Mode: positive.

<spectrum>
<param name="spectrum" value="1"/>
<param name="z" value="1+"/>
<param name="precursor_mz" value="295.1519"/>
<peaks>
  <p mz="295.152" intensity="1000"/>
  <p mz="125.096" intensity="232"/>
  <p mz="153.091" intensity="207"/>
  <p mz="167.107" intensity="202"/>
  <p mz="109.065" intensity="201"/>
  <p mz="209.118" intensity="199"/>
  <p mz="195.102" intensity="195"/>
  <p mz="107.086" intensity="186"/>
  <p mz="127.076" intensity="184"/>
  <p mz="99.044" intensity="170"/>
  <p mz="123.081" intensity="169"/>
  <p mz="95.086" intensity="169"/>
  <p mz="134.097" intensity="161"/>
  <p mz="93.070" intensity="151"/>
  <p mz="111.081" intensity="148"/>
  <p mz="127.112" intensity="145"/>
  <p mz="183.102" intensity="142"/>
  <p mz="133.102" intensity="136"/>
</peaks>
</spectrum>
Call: The ion is C14H24NaO5+. Another ion of the same compound would help confirm this. RT = 3.3 min.
Assigned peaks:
  93.070 C7H9+
  95.086 C7H11+
  99.044 C5H7O2+ (C9H17NaO3 lost)
  107.086 C8H11+ (C6H13NaO5 lost)
  109.065 C7H9O+ (C7H15NaO4 lost)
  111.081 C7H11O+ (C7H13NaO4 lost)
  123.081 C8H11O+ (C6H13NaO4 lost)
  125.096 C8H13O+ (C6H11NaO4 lost)
  127.076 C7H11O2+ (C7H13NaO3 lost)
  127.112 C8H15O+ (C6H9NaO4 lost)
  133.102 C10H13+ (C4H11NaO5 lost)
  153.091 C9H13O2+ (C5H11NaO3 lost)
  167.107 C10H15O2+ (C4H9NaO3 lost)
  183.102 C10H15O3+ (C4H9NaO2 lost)
  195.102 C11H15O3+ (C3H9NaO2 lost)
  209.118 C12H17O3+ (C2H7NaO2 lost)
  295.152 C14H24NaO5+ (precursor)

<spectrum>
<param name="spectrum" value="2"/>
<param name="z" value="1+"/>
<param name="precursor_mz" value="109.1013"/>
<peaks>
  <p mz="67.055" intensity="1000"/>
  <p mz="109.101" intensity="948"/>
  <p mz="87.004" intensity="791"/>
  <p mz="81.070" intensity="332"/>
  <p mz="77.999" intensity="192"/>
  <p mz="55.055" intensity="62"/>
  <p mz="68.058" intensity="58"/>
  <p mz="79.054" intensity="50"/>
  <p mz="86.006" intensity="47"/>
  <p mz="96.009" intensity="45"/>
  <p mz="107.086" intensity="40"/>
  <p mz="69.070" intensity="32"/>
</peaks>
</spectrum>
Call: The ion is C8H13+. Possibly formed in the source. RT = 2.8 min.
Assigned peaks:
  55.055 C4H7+ (C4H6 lost)
  67.055 C5H7+ (C3H6 lost)
  79.054 C6H7+ (C2H6 lost)
  81.070 C6H9+ (C2H4 lost)
  109.101 C8H13+ (precursor)

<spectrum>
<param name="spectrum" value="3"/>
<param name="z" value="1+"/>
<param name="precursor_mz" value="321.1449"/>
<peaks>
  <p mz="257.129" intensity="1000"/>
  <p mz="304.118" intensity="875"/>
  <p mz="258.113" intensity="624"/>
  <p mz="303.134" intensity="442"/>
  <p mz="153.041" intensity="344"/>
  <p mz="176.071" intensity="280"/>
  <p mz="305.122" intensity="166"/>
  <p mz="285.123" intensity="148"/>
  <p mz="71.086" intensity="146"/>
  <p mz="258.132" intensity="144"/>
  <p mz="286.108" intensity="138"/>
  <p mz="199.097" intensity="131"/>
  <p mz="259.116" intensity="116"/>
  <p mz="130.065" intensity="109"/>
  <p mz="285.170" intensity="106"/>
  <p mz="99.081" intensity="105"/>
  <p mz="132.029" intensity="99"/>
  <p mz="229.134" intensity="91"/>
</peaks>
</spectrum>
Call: The ion is C16H21N2O5+. RT = 3.1 min.
Assigned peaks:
  71.086 C5H11+
  99.081 C6H11O+
  130.065 C9H8N+ (C7H13NO5 lost)
  132.029 C4H6NO4+ (C12H15NO lost)
  176.071 C10H10NO2+ (C6H11NO3 lost)
  199.097 C10H15O4+ (C6H6N2O lost)
  229.134 C14H17N2O+ (C2H4O4 lost)
  257.129 C15H17N2O2+ (CH2O2 + H2O lost)
  258.113 C15H16NO3+ (CH5NO2 lost)
  285.123 C16H17N2O3+ (2 H2O lost)
  286.108 C16H16NO4+ (H2O + NH3 lost)
  303.134 C16H19N2O4+ (H2O lost)
  304.118 C16H18NO5+ (NH3 lost)

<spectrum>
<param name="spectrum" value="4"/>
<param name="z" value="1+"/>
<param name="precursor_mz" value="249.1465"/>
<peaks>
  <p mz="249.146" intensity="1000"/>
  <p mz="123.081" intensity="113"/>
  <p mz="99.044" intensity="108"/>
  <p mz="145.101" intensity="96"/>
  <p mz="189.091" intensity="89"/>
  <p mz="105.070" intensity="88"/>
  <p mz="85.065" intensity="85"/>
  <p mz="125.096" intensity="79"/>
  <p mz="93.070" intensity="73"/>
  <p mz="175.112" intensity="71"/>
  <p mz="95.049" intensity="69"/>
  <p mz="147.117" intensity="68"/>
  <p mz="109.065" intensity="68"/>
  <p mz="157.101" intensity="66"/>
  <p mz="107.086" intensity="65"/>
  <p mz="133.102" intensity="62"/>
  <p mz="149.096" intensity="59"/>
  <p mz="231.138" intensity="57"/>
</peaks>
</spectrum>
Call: C13H22NaO3+; most likely C13H22O3 as [M+Na]+. No structure assigned. Another ion of the same compound would help confirm this. RT = 3.3 min.
Assigned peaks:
  85.065 C5H9O+ (C8H13NaO2 lost)
  93.070 C7H9+ (C6H13NaO3 lost)
  95.049 C6H7O+ (C7H15NaO2 lost)
  99.044 C5H7O2+ (C8H15NaO lost)
  105.070 C8H9+ (C5H13NaO3 lost)
  107.086 C8H11+ (C5H11NaO3 lost)
  109.065 C7H9O+ (C6H13NaO2 lost)
  123.081 C8H11O+ (C5H11NaO2 lost)
  125.096 C8H13O+ (C5H9NaO2 lost)
  133.102 C10H13+ (C3H9NaO3 lost)
  145.101 C11H13+ (C2H9NaO3 lost)
  147.117 C11H15+ (C2H7NaO3 lost)
  149.096 C10H13O+ (C3H9NaO2 lost)
  157.101 C12H13+ (CH9NaO3 lost)
  175.112 C12H15O+ (CH7NaO2 lost)
  249.146 C13H22NaO3+ (precursor)

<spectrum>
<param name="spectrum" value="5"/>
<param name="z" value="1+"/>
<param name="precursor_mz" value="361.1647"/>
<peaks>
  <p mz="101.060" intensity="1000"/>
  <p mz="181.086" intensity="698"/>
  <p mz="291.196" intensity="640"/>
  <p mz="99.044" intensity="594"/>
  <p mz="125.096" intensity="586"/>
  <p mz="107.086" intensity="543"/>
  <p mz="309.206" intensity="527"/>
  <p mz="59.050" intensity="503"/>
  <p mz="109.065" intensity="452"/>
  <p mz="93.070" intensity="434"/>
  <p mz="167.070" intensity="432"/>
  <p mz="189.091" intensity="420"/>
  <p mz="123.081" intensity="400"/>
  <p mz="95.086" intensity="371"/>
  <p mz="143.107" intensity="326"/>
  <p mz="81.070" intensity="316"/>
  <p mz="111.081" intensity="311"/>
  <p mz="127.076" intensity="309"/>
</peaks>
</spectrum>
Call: The ion is C20H25O6+. RT = 3.2 min.
Assigned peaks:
  59.050 C3H7O+
  81.070 C6H9+
  93.070 C7H9+
  95.086 C7H11+
  99.044 C5H7O2+
  101.060 C5H9O2+
  107.086 C8H11+
  109.065 C7H9O+
  111.081 C7H11O+
  123.081 C8H11O+
  125.096 C8H13O+
  127.076 C7H11O2+
  143.107 C8H15O2+
  167.070 C9H11O3+ (C11H14O3 lost)
  181.086 C10H13O3+ (C10H12O3 lost)
  189.091 C12H13O2+ (C8H12O4 lost)

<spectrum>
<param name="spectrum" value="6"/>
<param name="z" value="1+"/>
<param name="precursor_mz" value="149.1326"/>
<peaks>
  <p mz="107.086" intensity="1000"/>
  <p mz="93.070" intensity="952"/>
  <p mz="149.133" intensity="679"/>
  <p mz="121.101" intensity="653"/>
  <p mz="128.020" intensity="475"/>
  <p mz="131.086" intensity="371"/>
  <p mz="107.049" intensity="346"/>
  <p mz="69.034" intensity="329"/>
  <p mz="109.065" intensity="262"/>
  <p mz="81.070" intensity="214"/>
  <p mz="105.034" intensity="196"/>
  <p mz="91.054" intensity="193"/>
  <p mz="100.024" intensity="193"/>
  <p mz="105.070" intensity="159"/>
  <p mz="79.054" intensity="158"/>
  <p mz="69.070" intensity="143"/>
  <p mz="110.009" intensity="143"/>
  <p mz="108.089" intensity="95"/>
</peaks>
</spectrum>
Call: The ion is C11H17+. RT = 2.9 min.
Assigned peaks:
  69.070 C5H9+ (C6H8 lost)
  79.054 C6H7+ (C5H10 lost)
  81.070 C6H9+ (C5H8 lost)
  91.054 C7H7+ (C4H10 lost)
  93.070 C7H9+ (C4H8 lost)
  105.070 C8H9+ (C3H8 lost)
  107.086 C8H11+ (C3H6 lost)
  121.101 C9H13+ (C2H4 lost)
  149.133 C11H17+ (precursor)

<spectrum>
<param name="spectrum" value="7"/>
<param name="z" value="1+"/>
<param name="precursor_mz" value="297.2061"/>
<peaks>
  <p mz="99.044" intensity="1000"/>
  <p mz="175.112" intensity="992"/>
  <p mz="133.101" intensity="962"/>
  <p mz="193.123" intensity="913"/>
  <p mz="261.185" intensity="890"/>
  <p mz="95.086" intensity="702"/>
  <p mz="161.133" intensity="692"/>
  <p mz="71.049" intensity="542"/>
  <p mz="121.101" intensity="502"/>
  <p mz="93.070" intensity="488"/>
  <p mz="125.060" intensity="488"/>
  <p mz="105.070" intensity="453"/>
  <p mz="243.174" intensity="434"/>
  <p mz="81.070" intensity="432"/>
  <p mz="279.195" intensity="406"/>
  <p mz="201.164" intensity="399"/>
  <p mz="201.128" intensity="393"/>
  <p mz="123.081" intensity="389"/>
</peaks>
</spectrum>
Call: The ion is C17H29O4+. RT = 3.1 min.
Assigned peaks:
  71.049 C4H7O+
  81.070 C6H9+
  93.070 C7H9+
  95.086 C7H11+
  99.044 C5H7O2+ (C12H22O2 lost)
  105.070 C8H9+ (C9H20O4 lost)
  121.101 C9H13+ (C8H16O4 lost)
  123.081 C8H11O+ (C9H18O3 lost)
  125.060 C7H9O2+ (C10H20O2 lost)
  133.101 C10H13+ (C7H16O4 lost)
  161.133 C12H17+ (C5H12O4 lost)
  193.123 C12H17O2+ (C5H12O2 lost)
  201.128 C14H17O+ (C3H12O3 lost)
  201.164 C15H21+ (C2H8O4 lost)
  243.174 C17H23O+ (3 H2O lost)
  261.185 C17H25O2+ (2 H2O lost)
  279.195 C17H27O3+ (H2O lost)

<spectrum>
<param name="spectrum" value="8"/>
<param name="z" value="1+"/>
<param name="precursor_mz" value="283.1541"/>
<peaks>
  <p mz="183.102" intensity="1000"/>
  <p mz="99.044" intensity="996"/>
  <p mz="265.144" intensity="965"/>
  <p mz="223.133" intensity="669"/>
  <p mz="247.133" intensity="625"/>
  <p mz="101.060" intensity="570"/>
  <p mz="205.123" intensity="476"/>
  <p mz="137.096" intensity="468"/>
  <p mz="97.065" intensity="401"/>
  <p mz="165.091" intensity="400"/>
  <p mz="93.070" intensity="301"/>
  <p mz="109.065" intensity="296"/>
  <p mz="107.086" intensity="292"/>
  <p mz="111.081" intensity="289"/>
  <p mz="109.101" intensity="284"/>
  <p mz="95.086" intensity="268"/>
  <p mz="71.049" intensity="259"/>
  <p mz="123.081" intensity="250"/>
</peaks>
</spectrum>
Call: The ion is C15H23O5+. RT = 3.3 min.
Assigned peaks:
  71.049 C4H7O+
  93.070 C7H9+ (C8H14O5 lost)
  95.086 C7H11+ (C8H12O5 lost)
  97.065 C6H9O+ (C9H14O4 lost)
  99.044 C5H7O2+ (C10H16O3 lost)
  101.060 C5H9O2+ (C10H14O3 lost)
  107.086 C8H11+ (C7H12O5 lost)
  109.065 C7H9O+ (C8H14O4 lost)
  109.101 C8H13+ (C7H10O5 lost)
  111.081 C7H11O+ (C8H12O4 lost)
  123.081 C8H11O+ (C7H12O4 lost)
  137.096 C9H13O+ (C6H10O4 lost)
  165.091 C10H13O2+ (C5H10O3 lost)
  183.102 C10H15O3+ (C5H8O2 lost)
  205.123 C13H17O2+ (C2H6O3 lost)
  223.133 C13H19O3+ (C2H4O2 lost)
  247.133 C15H19O3+ (2 H2O lost)
  265.144 C15H21O4+ (H2O lost)

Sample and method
Organism or sample type: Homo sapiens
Mass spectrometer: Q Exactive
Study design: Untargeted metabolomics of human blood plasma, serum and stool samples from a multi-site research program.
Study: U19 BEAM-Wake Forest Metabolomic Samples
